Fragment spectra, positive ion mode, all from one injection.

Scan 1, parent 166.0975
(108.0106 : 70), (124.0873 : 278) "C6H10N3+ loss of C2H2O", (125.0703 : 56) "C6H9N2O+ loss of C2H3N", (148.0904 : 51), (166.0981 : 999) "C8H12N3O+ (precursor)"
Assignment: Likely formula C8H11N3O ([M+H]+, ion C8H12N3O+). Confidence 0.94. tR 9.9 min.
Candidates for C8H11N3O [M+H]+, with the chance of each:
  CC(=O)Nc1cc(C)cc(N)n1 (in silico) (8%)
  N-(5-amino-6-methyl-2-pyridinyl)acetamide, CC(=O)Nc1ccc(N)c(C)n1 (5%)
  CC(=O)Nc1nc(N)ccc1C (in silico) (4%)
  CC(=O)Nc1ccc(C)c(N)n1 (in silico) (3%)
  something else (80%)

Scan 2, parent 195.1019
(95.0479 : 170) "C6H7O+ loss of C5H8O2", (167.0702 : 999) "C9H11O3+ loss of C2H4", (168.1268 : 44), (195.0984 : 385)
Assignment: Likely formula C11H14O3 ([M+H]+, ion C11H15O3+). Confidence 0.91. tR 5.3 min.
Candidates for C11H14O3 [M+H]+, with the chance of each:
  6-methoxy-8-methyl-3,4-dihydro-2H-chromen-7-ol, COc1cc2c(c(C)c1O)OCCC2 (15%)
  ethyl 3-oxobicyclo[2.2.2]oct-4-ene-2-carboxylate, CCOC(=O)C1C(=O)C2=CCC1CC2 (3%)
  something else (82%)

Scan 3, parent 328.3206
(107.0908 : 108), (153.0782 : 143), (173.0976 : 81), (209.1901 : 93), (226.2474 : 85), (239.2436 : 103), (263.8876 : 99), (280.2947 : 108), (290.2839 : 68), (291.2780 : 122), (292.2903 : 41), (310.3125 : 999) "C20H40NO+ loss of H2O", (311.3158 : 139), (326.1723 : 60), (328.3253 : 252)
Assignment: Composition C20H42NO2+; not identified further. Confidence 0.99. tR 6.0 min.
Candidates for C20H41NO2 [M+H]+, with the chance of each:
  N,N-Dimethylsphingosine, CCCCCCCCCCCCCC=CC(O)C(CO)N(C)C (17%)
  6-(tetradecylamino)hexanoic acid, CCCCCCCCCCCCCCNCCCCCC(=O)O (10%)
  2-aminoicosanoic acid, CCCCCCCCCCCCCCCCCCC(N)C(=O)O (7%)
  something else (66%)

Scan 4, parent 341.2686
(97.1035 : 55), (179.1432 : 115) "C12H19O+ loss of C8H18O3", (280.0835 : 29), (338.0482 : 16), (341.2653 : 999) "C20H37O4+ (precursor)"
Assignment: Composition C20H37O4+; not identified further. Confidence 0.91. tR 6.7 min.

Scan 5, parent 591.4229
(171.1170 : 21), (411.3632 : 999) "C29H47O+ loss of C6H12O6", (412.3665 : 287), (413.3752 : 44) "C29H49O+ loss of C6H10O6", (429.3691 : 95) "C29H49O2+ loss of C6H10O5", (589.4308 : 31), (591.4250 : 111) "C35H59O7+ (precursor)"
Assignment: Likely formula C35H58O7 ([M+H]+, ion C35H59O7+). Confidence 0.94. tR 7.2 min.
Candidates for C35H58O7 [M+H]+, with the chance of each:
  CCC(CCC(C)C1CCC2C3C(=O)C=C4CC(OC5OC(CO)C(O)C(O)C5O)CCC4(C)C3CCC12C)C(C)C (47%)
  something else (53%)

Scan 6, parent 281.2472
(83.0846 : 107) "C6H11+ loss of C12H22O2", (97.1030 : 204), (111.1147 : 508), (119.0858 : 103) "C9H11+ loss of C9H22O2", (125.0914 : 118), (125.1300 : 298), (135.1174 : 208) "C10H15+ loss of C8H18O2", (139.1092 : 208), (154.1618 : 110), (157.1215 : 204) "C9H17O2+ loss of C9H16", (163.1484 : 160) "C12H19+ loss of C6H14O2", (165.1267 : 221) "C11H17O+ loss of C7H16O", (167.1410 : 176), (175.1486 : 135), (176.1522 : 200), (179.1431 : 308) "C12H19O+ loss of C6H14O", (183.1388 : 264) "C11H19O2+ loss of C7H14", (185.1467 : 154), (193.1580 : 193) "C13H21O+ loss of C5H12O", (197.1508 : 353), (199.1695 : 312) "C12H23O2+ loss of C6H10", (211.1720 : 222), (221.1929 : 149), (225.1819 : 134), (245.2261 : 666) "C18H29+ loss of 2 H2O", (263.2368 : 999) "C18H31O+ loss of H2O", (264.2456 : 120), (281.2483 : 626) "C18H33O2+ (precursor)"
Assignment: Composition C18H33O2+; not identified further. Confidence 1.00. tR 7.2 min.

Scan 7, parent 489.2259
(105.0691 : 999) "C8H9+", (105.1425 : 69), (106.0709 : 285), (119.0474 : 171), (121.0987 : 80), (143.0804 : 114), (174.0076 : 57), (203.1085 : 82), (211.0932 : 82), (223.0903 : 118), (229.0863 : 200) "C14H13O3+", (233.1142 : 94), (243.1731 : 96) "C17H23O+", (249.1112 : 603) "C14H17O4+", (250.1215 : 94), (293.0943 : 67), (304.1965 : 65), (355.2518 : 59), (356.3222 : 75), (369.1823 : 351) "C26H25O2+ loss of C4H8O4", (381.1787 : 77), (383.1478 : 153) "C22H23O6+ loss of C8H10", (391.2953 : 110), (392.3447 : 90), (435.2065 : 59), (456.3137 : 67), (487.3726 : 471), (489.2318 : 342) "C30H33O6+ (precursor)"
Assignment: Composition C30H33O6+; not identified further. This ion alone may not settle the call. Confidence 0.91. tR 6.9 min.

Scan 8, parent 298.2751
(95.0844 : 52) "C7H11+", (99.1159 : 57) "C7H15+ loss of C11H21NO2", (103.0771 : 105), (109.0977 : 50), (111.1167 : 50) "C8H15+ loss of C10H21NO2", (123.1190 : 33), (127.1477 : 54) "C9H19+ loss of C9H17NO2", (135.1175 : 44) "C10H15+ loss of C8H21NO2", (138.1345 : 36), (139.1141 : 32), (139.1442 : 40), (151.1473 : 39), (167.1429 : 37), (169.0242 : 36), (173.1548 : 57), (179.1718 : 39), (239.1528 : 32), (239.2357 : 542) "C16H31O+ loss of C2H5NO", (240.2416 : 143), (257.2453 : 999) "C16H33O2+ loss of C2H3N", (258.2504 : 50), (275.2519 : 48), (275.2822 : 58), (276.2574 : 61), (298.2783 : 29)
Assignment: Composition C18H36NO2+; not identified further. Confidence 0.95. tR 7.5 min.

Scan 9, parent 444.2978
(105.0701 : 74) "C8H9+", (127.1656 : 35), (151.0939 : 97), (221.1692 : 62), (235.2036 : 171) "C16H27O+", (311.1954 : 64), (340.1289 : 80), (347.3136 : 999) "C20H43O4+ loss of H3NO3S", (348.3109 : 97) "C19H42NO4+ loss of CH4O3S", (357.1646 : 122), (364.3364 : 83), (365.3395 : 74), (366.3455 : 87), (367.2302 : 54), (428.3053 : 54)
Assignment: Composition C20H46NO7S+; not identified further. This ion alone may not settle the call. Confidence 0.96. tR 6.7 min.

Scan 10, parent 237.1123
(101.0576 : 148), (119.0492 : 999) "C8H7O+ loss of C5H10O3", (140.9950 : 86)
Assignment: Composition C13H17O4+; not identified further. Class: Benzene and substituted derivatives. Confidence 0.97. tR 5.5 min.

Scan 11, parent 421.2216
(225.1815 : 46) "C12H26NaO2+ loss of C6H12O5S", (255.0226 : 64), (340.8772 : 44), (341.2680 : 999) "C18H38NaO4+ loss of SO3", (342.2691 : 132), (343.2891 : 66), (351.1349 : 47), (409.2654 : 39), (421.2179 : 232) "C18H38NaO7S+ (precursor)"
Assignment: Likely formula C18H38O7S ([M+Na]+, ion C18H38NaO7S+). Class: Organic sulfuric acids and derivatives. Confidence 0.95. tR 6.0 min.
Candidates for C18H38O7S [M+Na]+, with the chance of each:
  2-[2-(2-dodecoxyethoxy)ethoxy]ethyl hydrogen sulfate, CCCCCCCCCCCCOCCOCCOCCOS(=O)(=O)O (51%)
  something else (49%)

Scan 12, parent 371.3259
(268.2628 : 999) "C17H34NO+ loss of C4H9NO2", (269.2671 : 225), (371.3256 : 133) "C21H43N2O3+ (precursor)"
Assignment: Composition C21H43N2O3+; not identified further. Confidence 0.99. tR 5.3 min.

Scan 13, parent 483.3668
(95.0854 : 31) "C7H11+", (125.0956 : 99) "C8H13O+", (127.0562 : 10), (132.1041 : 13), (137.1273 : 15), (143.1046 : 11), (171.1024 : 39) "C9H15O3+", (183.1379 : 11) "C11H19O2+", (189.1130 : 96) "C9H17O4+", (190.1129 : 13), (191.1130 : 18), (221.9793 : 15), (225.1032 : 10), (227.1285 : 33) "C12H19O4+", (239.2380 : 30) "C16H31O+", (240.2373 : 10), (279.1946 : 10) "C17H27O3+", (327.2557 : 14), (408.3171 : 9), (425.3409 : 11), (452.0498 : 9), (464.3944 : 10), (467.3828 : 10), (469.3657 : 9), (480.2963 : 11), (481.3615 : 48), (481.4211 : 9), (483.3673 : 999) "C28H51O6+ (precursor)"
Assignment: Composition C28H51O6+; not identified further. May be an in-source fragment. Confidence 0.92. tR 7.7 min.

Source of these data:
Organism: Homo sapiens
Instrument: maXis
Study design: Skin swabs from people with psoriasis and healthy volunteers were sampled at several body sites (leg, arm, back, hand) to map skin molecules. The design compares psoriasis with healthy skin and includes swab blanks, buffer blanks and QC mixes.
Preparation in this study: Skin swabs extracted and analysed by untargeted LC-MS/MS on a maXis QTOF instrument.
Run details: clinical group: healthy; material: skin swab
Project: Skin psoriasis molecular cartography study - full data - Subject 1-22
